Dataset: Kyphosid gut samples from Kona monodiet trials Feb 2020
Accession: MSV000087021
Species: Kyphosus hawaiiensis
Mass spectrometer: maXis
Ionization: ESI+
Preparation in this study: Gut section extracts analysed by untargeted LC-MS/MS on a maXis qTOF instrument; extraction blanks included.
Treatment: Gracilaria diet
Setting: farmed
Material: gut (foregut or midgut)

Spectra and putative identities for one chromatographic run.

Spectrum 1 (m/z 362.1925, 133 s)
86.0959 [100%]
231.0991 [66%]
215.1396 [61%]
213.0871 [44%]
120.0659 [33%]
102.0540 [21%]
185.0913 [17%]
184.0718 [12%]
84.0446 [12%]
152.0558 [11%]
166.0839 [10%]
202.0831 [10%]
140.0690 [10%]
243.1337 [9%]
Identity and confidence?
Ion C15H28N3O7+, likely [M+H]+ of C15H27N3O7; structure open.
Fragment ions: 84.0446: C4H6NO+; 86.0959: C5H12N+; 102.0540: C4H8NO2+; 120.0659: C4H10NO3+; 152.0558: C4H10NO5+; 184.0718: C7H10N3O3+; 185.0913: C8H13N2O3+; 213.0871: C9H13N2O4+; 215.1396: C10H19N2O3+; 231.0991: C12H13N3O2+•; 243.1337: C11H19N2O4+

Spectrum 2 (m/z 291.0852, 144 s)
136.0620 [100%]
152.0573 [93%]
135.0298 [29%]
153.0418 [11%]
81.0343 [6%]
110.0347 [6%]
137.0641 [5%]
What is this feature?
Unknown.

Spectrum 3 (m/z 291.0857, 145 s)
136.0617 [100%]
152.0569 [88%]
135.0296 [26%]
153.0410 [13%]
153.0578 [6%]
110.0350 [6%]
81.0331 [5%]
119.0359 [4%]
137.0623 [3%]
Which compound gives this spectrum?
No annotation.

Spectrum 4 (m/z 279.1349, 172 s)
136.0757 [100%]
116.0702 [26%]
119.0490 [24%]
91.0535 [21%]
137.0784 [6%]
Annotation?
tyrosyl-proline, C14H18N2O4, [M+H]+, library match (level 2). SMILES C1CCN(C(=O)C(N)Cc2ccc(O)cc2)C1C(=O)O.
Fragment ions: 91.0535: C7H7+ benzyl/tropylium; 116.0702: C5H10NO2+ (*N1CCCC1C(=O)O); 119.0490: C8H7O+; 136.0757: C8H10NO+ tyrosine immonium

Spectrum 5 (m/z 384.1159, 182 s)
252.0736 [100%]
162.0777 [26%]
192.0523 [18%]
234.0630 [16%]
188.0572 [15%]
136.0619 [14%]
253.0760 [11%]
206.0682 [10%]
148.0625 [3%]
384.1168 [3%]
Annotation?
[M+H]+, C14H17N5O8, O=C(O)CC(Nc1ncnc2c1ncn2C1OC(CO)C(O)C1O)C(=O)O, S-N6-succinyladenosine [level 2].
Fragment ions: 136.0619: C5H6N5+ protonated adenine; 148.0625: C6H6N5+; 162.0777: C7H8N5+; 188.0572: C8H6N5O+; 192.0523: C7H6N5O2+; 384.1168: precursor

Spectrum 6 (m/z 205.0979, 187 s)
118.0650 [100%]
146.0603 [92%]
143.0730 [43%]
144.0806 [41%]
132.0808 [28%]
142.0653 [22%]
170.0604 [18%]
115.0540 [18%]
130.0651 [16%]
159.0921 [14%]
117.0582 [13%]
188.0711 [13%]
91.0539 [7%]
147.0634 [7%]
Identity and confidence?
Tryptophan, C11H12N2O2, [M+H]+, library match (level 2). SMILES NC(Cc1c[nH]c2ccccc12)C(=O)O.
Fragment ions: 91.0539: C7H7+; 115.0540: C9H7+ (loss of C2H6N2O2); 118.0650: C8H8N+ (*c1c[nH]c2ccccc12); 130.0651: C9H8N+ indolylmethyl (quinolinium); 132.0808: C9H10N+ (*Cc1c[nH]c2ccccc12); 142.0653: C10H8N+ (loss of CH5NO2); 143.0730: C10H9N+•; 144.0806: C10H10N+ (loss of CH3NO2); 146.0603: C9H8NO+ (loss of C2H5NO); 159.0921: C10H11N2+ tryptophan immonium; 170.0604: C11H8NO+ (loss of H2O + NH3); 188.0711: C11H10NO2+ (loss of NH3)

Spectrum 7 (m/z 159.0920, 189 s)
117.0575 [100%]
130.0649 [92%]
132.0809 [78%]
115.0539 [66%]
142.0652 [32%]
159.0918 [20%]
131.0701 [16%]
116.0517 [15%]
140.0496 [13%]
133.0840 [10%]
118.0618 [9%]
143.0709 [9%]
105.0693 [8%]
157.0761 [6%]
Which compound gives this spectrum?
Ion C10H11N2+, likely [M+H]+ of C10H10N2; structure open. Class: Indoles and derivatives.
Fragment ions: 105.0693: C8H9+ (loss of C2H2N2); 115.0539: C9H7+ (loss of CH4N2); 117.0575: C8H7N+•; 130.0649: C9H8N+ (loss of CH3N); 132.0809: C9H10N+ (loss of HCN); 142.0652: C10H8N+ (loss of NH3); 159.0918: precursor
Chance of each structure for C10H10N2 [M+H]+: 1,2,3,4-tetrahydropyrrolo[2,3-b]indole, c1ccc2c3c([nH]c2c1)NCC3 (39%); 3-(aziridin-2-yl)-1H-indole, c1ccc2c(C3CN3)c[nH]c2c1 (10%); 2-(1H-indol-3-yl)ethanimine, N=CCc1c[nH]c2ccccc12 (6%); other (45%)

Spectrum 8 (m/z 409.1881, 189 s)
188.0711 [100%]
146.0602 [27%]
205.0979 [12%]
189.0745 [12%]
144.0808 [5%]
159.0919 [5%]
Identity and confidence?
The ion is C22H25N4O4+.
Fragment ions: 144.0808: C10H10N+; 146.0602: C9H8NO+; 159.0919: C10H11N2+; 188.0711: C11H10NO2+; 205.0979: C11H13N2O2+
Chance of each structure for C11H12N2O2 [2M+H]+: Tryptophan, NC(Cc1c[nH]c2ccccc12)C(=O)O (30%); other (70%)

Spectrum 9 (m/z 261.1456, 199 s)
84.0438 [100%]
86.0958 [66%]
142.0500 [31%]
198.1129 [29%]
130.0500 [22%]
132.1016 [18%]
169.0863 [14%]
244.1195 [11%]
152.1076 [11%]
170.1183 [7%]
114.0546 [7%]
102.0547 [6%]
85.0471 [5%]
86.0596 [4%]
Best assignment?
gamma-Glutamylleucine, CC(C)CC(NC(=O)CCC(N)C(=O)O)C(=O)O or a close isomer (C11H20N2O5, [M+H]+).
Fragment ions: 84.0438: C4H6NO+; 86.0596: C4H8NO+; 86.0958: C5H12N+; 102.0547: C4H8NO2+; 114.0546: C5H8NO2+; 130.0500: C5H8NO3+; 132.1016: C6H14NO2+; 142.0500: C6H8NO3+; 152.1076: C9H14NO+; 169.0863: C9H13O3+ (loss of C2H8N2O2); 170.1183: C9H16NO2+ (loss of C2H5NO3); 198.1129: C10H16NO3+ (loss of CH5NO2)
Chance of each structure for C11H20N2O5 [M+H]+: gamma-Glutamylleucine, CC(C)CC(NC(=O)CCC(N)C(=O)O)C(=O)O (48%); gamma-Glu-Ile, CCC(C)C(NC(=O)CCC(N)C(=O)O)C(=O)O (5%); CC(C)CC(NC(CCC(N)=O)C(=O)O)C(=O)O (4%); Glu-Leu, CC(C)CC(NC(=O)C(N)CCC(=O)O)C(=O)O (3%); other (40%)

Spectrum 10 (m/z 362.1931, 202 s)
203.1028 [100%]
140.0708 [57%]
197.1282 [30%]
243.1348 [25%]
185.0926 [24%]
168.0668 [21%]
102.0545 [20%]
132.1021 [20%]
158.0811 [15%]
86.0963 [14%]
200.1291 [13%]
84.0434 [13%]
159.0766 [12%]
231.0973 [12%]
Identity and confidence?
Ion C15H28N3O7+, likely [M+H]+ of C15H27N3O7; structure open.
Fragment ions: 84.0434: C4H6NO+; 86.0963: C5H12N+; 102.0545: C4H8NO2+; 132.1021: C6H14NO2+; 140.0708: C7H10NO2+; 158.0811: C7H12NO3+; 159.0766: C6H11N2O3+; 185.0926: C8H13N2O3+; 197.1282: C10H17N2O2+; 203.1028: C8H15N2O4+; 231.0973: C9H15N2O5+; 243.1348: C11H19N2O4+
Chance of each structure for C15H27N3O7 [M+H]+: Thr-Glu-Leu, CC(C)CC(NC(=O)C(CCC(=O)O)NC(=O)C(N)C(C)O)C(=O)O (16%); Thr-Glu-Ile, CCC(C)C(NC(=O)C(CCC(=O)O)NC(=O)C(N)C(C)O)C(=O)O (14%); other (70%)

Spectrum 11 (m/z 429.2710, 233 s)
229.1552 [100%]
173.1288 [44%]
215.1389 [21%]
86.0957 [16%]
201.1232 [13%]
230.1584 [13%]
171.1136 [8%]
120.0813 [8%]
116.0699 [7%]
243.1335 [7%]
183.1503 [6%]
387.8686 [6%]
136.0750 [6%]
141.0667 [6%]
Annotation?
Ion C20H37N4O6+, likely [M+H]+ of C20H36N4O6; structure open.
Fragment ions: 86.0957: C5H12N+; 116.0699: C5H10NO2+; 120.0813: C8H10N+; 136.0750: C8H10NO+; 171.1136: C8H15N2O2+; 173.1288: C8H17N2O2+; 201.1232: C9H17N2O3+; 215.1389: C10H19N2O3+; 229.1552: C11H21N2O3+; 243.1335: C11H19N2O4+
Chance of each structure for C20H36N4O6 [M+H]+: CCC(C)C(NC(=O)C1CCCN1C(=O)C(NC(=O)C(N)C(C)O)C(C)C)C(=O)O (in silico) (7%); CC(C)CC(NC(=O)C1CCCN1C(=O)C(NC(=O)C(N)C(C)O)C(C)C)C(=O)O (in silico) (6%); other (87%)

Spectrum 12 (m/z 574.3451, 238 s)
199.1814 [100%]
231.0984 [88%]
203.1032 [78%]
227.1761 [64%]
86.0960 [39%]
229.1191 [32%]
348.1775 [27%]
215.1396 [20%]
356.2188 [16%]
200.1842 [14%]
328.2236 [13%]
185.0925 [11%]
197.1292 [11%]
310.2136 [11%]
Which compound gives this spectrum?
Ion C26H48N5O9+, likely [M+H]+ of C26H47N5O9; structure open.
Fragment ions: 86.0960: C5H12N+; 185.0925: C8H13N2O3+; 197.1292: C10H17N2O2+; 199.1814: C11H23N2O+; 203.1032: C8H15N2O4+; 215.1396: C10H19N2O3+; 227.1761: C12H23N2O2+; 229.1191: C10H17N2O4+; 231.0984: C9H15N2O5+; 328.2236: C16H30N3O4+; 356.2188: C17H30N3O5+

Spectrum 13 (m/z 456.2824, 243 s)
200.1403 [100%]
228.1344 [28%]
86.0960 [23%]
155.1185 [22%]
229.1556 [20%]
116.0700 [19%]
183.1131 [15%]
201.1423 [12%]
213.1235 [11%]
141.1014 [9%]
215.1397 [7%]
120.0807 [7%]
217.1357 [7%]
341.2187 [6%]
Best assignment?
Ion C21H38N5O6+, likely [M+H]+ of C21H37N5O6; structure open.
Fragment ions: 86.0960: C5H12N+; 116.0700: C5H10NO2+; 120.0807: C8H10N+; 141.1014: C7H13N2O+; 155.1185: C8H15N2O+; 183.1131: C9H15N2O2+; 213.1235: C10H17N2O3+; 215.1397: C10H19N2O3+; 228.1344: C10H18N3O3+; 229.1556: C11H21N2O3+; 341.2187: C16H29N4O4+
Chance of each structure for C21H37N5O6 [M+H]+: CC(C)CC(NC(=O)C(N)CC(N)=O)C(=O)NC(CC(C)C)C(=O)N1CCCC1C(=O)O (in silico) (5%); CCC(C)C(NC(=O)C(N)CC(N)=O)C(=O)NC(CC(C)C)C(=O)N1CCCC1C(=O)O (in silico) (4%); CCC(C)C(NC(=O)C(CC(C)C)NC(=O)C(N)CC(N)=O)C(=O)N1CCCC1C(=O)O (in silico) (3%); other (88%)

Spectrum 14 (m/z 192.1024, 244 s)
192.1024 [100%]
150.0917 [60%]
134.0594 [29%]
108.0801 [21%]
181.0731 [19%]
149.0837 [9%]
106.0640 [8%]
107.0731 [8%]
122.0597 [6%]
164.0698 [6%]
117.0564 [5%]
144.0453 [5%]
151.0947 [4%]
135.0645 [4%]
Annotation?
The ion is C11H14NO2+.
Fragment ions: 106.0640: C7H8N+ (loss of C4H6O2); 107.0731: C7H9N+•; 108.0801: C7H10N+ (loss of C4H4O2); 122.0597: C7H8NO+ (loss of C4H6O); 134.0594: C8H8NO+ (loss of C3H6O); 149.0837: C9H11NO+•; 150.0917: C9H12NO+ (loss of C2H2O); 164.0698: C9H10NO2+ (loss of C2H4); 192.1024: precursor

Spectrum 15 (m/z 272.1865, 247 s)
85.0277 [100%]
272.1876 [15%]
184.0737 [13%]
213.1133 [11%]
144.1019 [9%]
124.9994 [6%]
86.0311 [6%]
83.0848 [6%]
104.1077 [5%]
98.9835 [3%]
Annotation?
Level 3: CAR 7:1 | C14H25NO4 | [M+H]+.
Fragment ions: 83.0848: C6H11+; 85.0277: C4H5O2+; 104.1077: C5H14NO+; 144.1019: C7H14NO2+; 184.0737: C9H12O4+•; 272.1876: precursor

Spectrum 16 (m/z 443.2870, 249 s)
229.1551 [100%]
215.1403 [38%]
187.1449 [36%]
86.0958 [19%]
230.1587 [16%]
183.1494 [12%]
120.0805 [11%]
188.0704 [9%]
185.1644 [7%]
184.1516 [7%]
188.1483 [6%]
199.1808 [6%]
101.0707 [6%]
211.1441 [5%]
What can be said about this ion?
Ion C21H39N4O6+, likely [M+H]+ of C21H38N4O6; structure open.
Fragment ions: 86.0958: C5H12N+; 101.0707: C4H9N2O+; 120.0805: C8H10N+; 183.1494: C10H19N2O+; 185.1644: C10H21N2O+; 187.1449: C9H19N2O2+; 188.0704: C11H10NO2+; 199.1808: C11H23N2O+; 211.1441: C11H19N2O2+; 215.1403: C13H17N3+•; 229.1551: C11H21N2O3+

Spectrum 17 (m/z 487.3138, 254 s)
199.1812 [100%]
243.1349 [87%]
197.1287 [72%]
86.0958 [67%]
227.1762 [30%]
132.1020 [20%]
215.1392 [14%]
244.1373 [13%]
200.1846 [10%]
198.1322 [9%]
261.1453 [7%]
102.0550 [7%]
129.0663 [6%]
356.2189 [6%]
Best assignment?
Ion C23H43N4O7+, likely [M+H]+ of C23H42N4O7; structure open.
Fragment ions: 86.0958: C5H12N+; 102.0550: C4H8NO2+; 129.0663: C5H9N2O2+; 132.1020: C6H14NO2+; 197.1287: C10H17N2O2+; 199.1812: C11H23N2O+; 215.1392: C10H19N2O3+; 227.1762: C12H23N2O2+; 243.1349: C11H19N2O4+; 261.1453: C11H21N2O5+

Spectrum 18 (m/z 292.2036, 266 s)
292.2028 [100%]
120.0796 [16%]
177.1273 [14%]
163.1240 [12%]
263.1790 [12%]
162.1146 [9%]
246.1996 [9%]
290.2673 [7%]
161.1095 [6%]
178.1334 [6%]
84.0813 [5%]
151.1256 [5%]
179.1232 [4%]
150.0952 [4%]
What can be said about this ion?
No confident match or formula.

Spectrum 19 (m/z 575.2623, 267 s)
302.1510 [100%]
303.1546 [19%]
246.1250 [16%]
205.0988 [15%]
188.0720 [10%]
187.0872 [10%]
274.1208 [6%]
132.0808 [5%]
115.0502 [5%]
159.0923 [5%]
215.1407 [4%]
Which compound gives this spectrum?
The ion is C30H35N6O6+. Class: Polypeptides.
Fragment ions: 115.0502: C4H7N2O2+; 132.0808: C9H10N+; 159.0923: C10H11N2+; 187.0872: C11H11N2O+; 246.1250: C15H18O3+•

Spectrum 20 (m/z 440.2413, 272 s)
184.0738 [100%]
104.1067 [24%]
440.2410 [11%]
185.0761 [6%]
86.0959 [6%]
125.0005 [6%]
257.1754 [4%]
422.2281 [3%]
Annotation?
[M+H]+ of PC 11:0, C19H38NO8P.
Fragment ions: 86.0959: C5H12N+; 104.1067: C5H14NO+; 125.0005: C2H6O4P+; 184.0738: C5H15NO4P+; 257.1754: C14H25O4+; 440.2410: precursor

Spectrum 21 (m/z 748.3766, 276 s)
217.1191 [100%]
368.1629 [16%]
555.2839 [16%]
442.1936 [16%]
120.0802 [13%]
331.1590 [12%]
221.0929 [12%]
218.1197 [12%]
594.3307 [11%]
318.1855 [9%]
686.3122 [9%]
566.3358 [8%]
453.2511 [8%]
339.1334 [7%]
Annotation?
Unassigned.

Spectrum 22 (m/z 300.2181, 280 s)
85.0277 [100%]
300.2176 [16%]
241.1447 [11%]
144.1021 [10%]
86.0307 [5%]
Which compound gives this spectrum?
CAR 9:1, C16H29NO4, [M+H]+; acylcarnitine by its class-specific fragments.
Fragment ions: 85.0277: C4H5O2+; 144.1021: C7H14NO2+; 300.2176: precursor

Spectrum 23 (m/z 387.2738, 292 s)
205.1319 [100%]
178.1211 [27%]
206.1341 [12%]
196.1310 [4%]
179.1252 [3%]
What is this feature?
The ion is C20H36N4NaO2+.
Fragment ions: 178.1211: C9H14N4+•; 205.1319: C10H18N2NaO+

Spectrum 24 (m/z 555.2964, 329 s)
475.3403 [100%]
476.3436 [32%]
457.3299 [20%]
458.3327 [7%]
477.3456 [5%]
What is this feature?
Ion C27H48NaO8S+, likely [M+Na]+ of C27H48O8S; structure open. Class: Steroids and steroid derivatives.
Fragment ions: 457.3299: C27H46NaO4+ (loss of H2O4S); 475.3403: C27H48NaO5+ (loss of SO3)

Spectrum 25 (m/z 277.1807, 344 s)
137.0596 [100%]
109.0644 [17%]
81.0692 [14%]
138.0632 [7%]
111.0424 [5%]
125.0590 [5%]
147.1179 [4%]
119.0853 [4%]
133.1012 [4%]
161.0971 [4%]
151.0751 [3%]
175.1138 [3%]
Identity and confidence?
The ion is C17H25O3+.
Fragment ions: 81.0692: C6H9+; 109.0644: C7H9O+; 119.0853: C9H11+; 125.0590: C7H9O2+; 137.0596: C8H9O2+

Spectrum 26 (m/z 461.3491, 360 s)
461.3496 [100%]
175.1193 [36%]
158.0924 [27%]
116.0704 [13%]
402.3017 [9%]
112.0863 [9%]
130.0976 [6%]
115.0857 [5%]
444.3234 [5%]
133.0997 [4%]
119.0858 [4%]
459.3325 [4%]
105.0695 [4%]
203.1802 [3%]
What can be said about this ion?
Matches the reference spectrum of FA 20:4 amide of arginine: C26H44N4O3, ion [M+H]+.
Fragment ions: 105.0695: C8H9+; 112.0863: C5H10N3+; 115.0857: C5H11N2O+; 116.0704: C5H10NO2+; 119.0858: C9H11+; 130.0976: C5H12N3O+; 158.0924: C6H12N3O2+; 175.1193: C6H15N4O2+; 203.1802: C15H23+; 402.3017: C25H40NO3+ (loss of CH5N3); 444.3234: C26H42N3O3+ (loss of NH3); 461.3496: precursor

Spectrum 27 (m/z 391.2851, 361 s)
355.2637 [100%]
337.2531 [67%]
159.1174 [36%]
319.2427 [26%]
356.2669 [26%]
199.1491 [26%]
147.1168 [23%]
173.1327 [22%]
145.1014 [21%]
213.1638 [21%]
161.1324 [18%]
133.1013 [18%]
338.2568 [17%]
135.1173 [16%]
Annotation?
Ion C24H39O4+, likely [M+H]+ of C24H38O4; structure open.
Fragment ions: 133.1013: C10H13+; 135.1173: C10H15+; 145.1014: C11H13+; 147.1168: C11H15+; 159.1174: C12H15+; 161.1324: C12H17+; 173.1327: C13H17+; 199.1491: C15H19+; 213.1638: C16H21+; 319.2427: C24H31+ (loss of H8O4); 337.2531: C24H33O+ (loss of 3 H2O); 355.2637: C24H35O2+ (loss of 2 H2O)
Chance of each structure for C24H38O4 [M+H]+: 3beta,6beta-Dihydroxychol-4-en-24-oic Acid, CC(CCC(=O)O)C1CCC2C3CC(O)C4=CC(O)CCC4(C)C3CCC12C (6%); 3beta,7beta-Dihydroxychol-5-en-24-oic Acid, CC(CCC(=O)O)C1CCC2C3C(O)C=C4CC(O)CCC4(C)C3CCC12C (6%); other (88%)

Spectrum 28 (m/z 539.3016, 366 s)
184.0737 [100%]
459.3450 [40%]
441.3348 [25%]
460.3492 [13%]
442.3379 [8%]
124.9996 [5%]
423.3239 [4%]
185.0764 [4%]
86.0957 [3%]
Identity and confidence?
No annotation.

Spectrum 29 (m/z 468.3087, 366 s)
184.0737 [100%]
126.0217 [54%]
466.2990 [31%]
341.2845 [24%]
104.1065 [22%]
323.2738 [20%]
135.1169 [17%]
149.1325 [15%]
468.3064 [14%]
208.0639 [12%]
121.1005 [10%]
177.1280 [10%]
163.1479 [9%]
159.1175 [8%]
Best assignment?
Level 3: LPC 14:0 | C22H46NO7P | [M+H]+.
Fragment ions: 104.1065: C5H14NO+; 121.1005: C9H13+; 135.1169: C10H15+; 149.1325: C11H17+; 159.1175: C12H15+; 163.1479: C12H19+; 177.1280: C12H17O+; 184.0737: C5H15NO4P+

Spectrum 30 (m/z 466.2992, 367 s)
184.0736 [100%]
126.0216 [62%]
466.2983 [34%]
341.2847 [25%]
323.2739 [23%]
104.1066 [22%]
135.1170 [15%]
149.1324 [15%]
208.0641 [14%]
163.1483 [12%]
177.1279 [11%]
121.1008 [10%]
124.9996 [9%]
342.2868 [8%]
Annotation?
The ion is best explained as C26H44NO4S+.
Fragment ions: 104.1066: C5H14NO+; 121.1008: C9H13+; 126.0216: C2H8NO3S+; 135.1170: C10H15+; 149.1324: C11H17+; 163.1483: C12H19+; 177.1279: C12H17O+; 184.0736: C9H12O4+•; 208.0641: C7H14NO4S+; 323.2739: C24H35+; 341.2847: C24H37O+; 466.2983: precursor

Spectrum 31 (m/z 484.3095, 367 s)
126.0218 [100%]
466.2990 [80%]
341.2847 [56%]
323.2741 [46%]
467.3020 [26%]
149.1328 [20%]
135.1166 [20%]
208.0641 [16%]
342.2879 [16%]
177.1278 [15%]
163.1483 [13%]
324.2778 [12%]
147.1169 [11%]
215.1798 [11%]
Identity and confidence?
Level 2: Taurolithocholic acid | C26H45NO5S | [M+H]+ | CC(CCC(=O)NCCS(=O)(=O)O)C1CCC2C3CCC4CC(O)CCC4(C)C3CCC12C.
Fragment ions: 126.0218: C2H8NO3S+; 135.1166: C10H15+; 147.1169: C11H15+; 149.1328: C11H17+; 163.1483: C12H19+; 177.1278: C12H17O+; 208.0641: C7H14NO4S+ (*C(C)CCC(=O)NCCS(=O)(=O)O); 215.1798: C16H23+; 323.2741: C24H35+; 341.2847: C24H37O+; 466.2990: C26H44NO4S+ (loss of H2O)

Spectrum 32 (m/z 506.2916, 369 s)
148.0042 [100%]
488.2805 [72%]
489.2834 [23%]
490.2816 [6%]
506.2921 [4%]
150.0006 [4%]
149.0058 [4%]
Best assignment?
Ion C26H45NNaO5S+, likely [M+Na]+ of C26H45NO5S; structure open.
Fragment ions: 148.0042: C2H7NNaO3S+; 488.2805: C26H43NNaO4S+ (loss of H2O); 506.2921: precursor
Chance of each structure for C26H45NO5S [M+Na]+: CC(CCC(=O)NCCS(=O)(=O)O)C1CCC2C3C(O)CC4CCCCC4(C)C3CCC12C (8%); CC(CCC(=O)NCCS(=O)(=O)O)C1CCC2C3CCC4CC(O)CCC4(C)C3CC(C)C12 (4%); other (88%)

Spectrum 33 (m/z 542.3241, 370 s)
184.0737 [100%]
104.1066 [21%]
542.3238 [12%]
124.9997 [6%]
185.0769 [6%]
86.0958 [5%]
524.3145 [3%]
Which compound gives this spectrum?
LPC 20:5, C28H48NO7P, [M+H]+; lysophosphatidylcholine by its class-specific fragments. Double-bond position and branching are not determined.
Fragment ions: 86.0958: C5H12N+; 104.1066: C5H14NO+; 124.9997: C2H6O4P+; 184.0737: C5H15NO4P+; 542.3238: precursor
